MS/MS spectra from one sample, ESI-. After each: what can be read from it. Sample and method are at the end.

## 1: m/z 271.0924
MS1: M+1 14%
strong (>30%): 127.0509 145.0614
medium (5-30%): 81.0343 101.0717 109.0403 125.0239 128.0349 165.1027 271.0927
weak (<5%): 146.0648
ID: C11H15N2O6-; most likely C11H16N2O6 as [M-H]-. No structure assigned. Likely class: Carboxylic acids and derivatives. Estimated probability 0.99. It comes off at 1.9 min. Energy setting: 35.
Peak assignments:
81.0343 C5H5O-
101.0717 C4H9N2O-
109.0403 C5H5N2O-
125.0239 C6H5O3-
127.0509 C5H7N2O2-
128.0349 C5H6NO3-
145.0614 C5H9N2O3-
165.1027 C9H13N2O-
271.0927 precursor

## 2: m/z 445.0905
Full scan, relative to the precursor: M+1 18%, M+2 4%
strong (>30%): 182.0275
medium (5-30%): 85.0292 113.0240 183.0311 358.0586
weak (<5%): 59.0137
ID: C17H21N2O10S-; most likely C17H22N2O10S as [M-H]-. No structure assigned. Likely class: Carboxylic acids and derivatives. Estimated probability 0.98. It comes off at 2.0 min. Energy setting: 35.
Peak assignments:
85.0292 C4H5O2-
113.0240 C5H5O3-
182.0275 C8H8NO2S-
358.0586 C14H16NO8S- (loss of C3H5NO2)

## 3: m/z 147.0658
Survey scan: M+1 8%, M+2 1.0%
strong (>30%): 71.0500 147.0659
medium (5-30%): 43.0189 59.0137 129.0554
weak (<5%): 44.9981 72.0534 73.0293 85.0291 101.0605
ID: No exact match. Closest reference: 2,4-dihydroxybutanoic acid, O=C(O)C(O)CCO ([M-H]- 119.0350), shifted by +28.0313 (+C2H4). 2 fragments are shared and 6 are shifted. So [M-H]- of C6H12O4. The link is tentative. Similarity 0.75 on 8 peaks. It comes off at 2.0 min. Energy setting: 35.
Peak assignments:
43.0189 C2H3O-
44.9981 CHO2-
71.0500 C4H7O- (loss of C2H4O3)
73.0293 C3H5O2- (loss of C3H6O2)
101.0605 C5H9O2- (loss of CH2O2)
129.0554 C6H9O3- (loss of H2O)
147.0659 precursor

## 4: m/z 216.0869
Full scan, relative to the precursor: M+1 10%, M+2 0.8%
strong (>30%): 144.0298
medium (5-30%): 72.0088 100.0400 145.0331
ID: C9H14NO5-; most likely C9H15NO5 as [M-H]-. No structure assigned. Estimated probability 0.99. It comes off at 2.0 min. Energy setting: 35.
Peak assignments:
72.0088 C2H2NO2-
100.0400 C4H6NO2-
144.0298 C5H6NO4- (loss of C4H8O)

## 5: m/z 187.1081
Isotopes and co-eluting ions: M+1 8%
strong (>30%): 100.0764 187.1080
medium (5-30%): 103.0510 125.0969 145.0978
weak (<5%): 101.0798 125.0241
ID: Ion formula C8H15N2O3-; adduct and structure open. Likely class: Carboxylic acids and derivatives. Estimated probability 1.00. It comes off at 2.0 min. Energy setting: 35.
Peak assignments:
100.0764 C5H10NO- (loss of C3H5NO2)
103.0510 C3H7N2O2- (loss of C5H8O)
145.0978 C6H13N2O2- (loss of C2H2O)
187.1080 precursor

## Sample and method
MS platform: Thermo Orbitrap Exploris 480
Run type: pooled QC
Sample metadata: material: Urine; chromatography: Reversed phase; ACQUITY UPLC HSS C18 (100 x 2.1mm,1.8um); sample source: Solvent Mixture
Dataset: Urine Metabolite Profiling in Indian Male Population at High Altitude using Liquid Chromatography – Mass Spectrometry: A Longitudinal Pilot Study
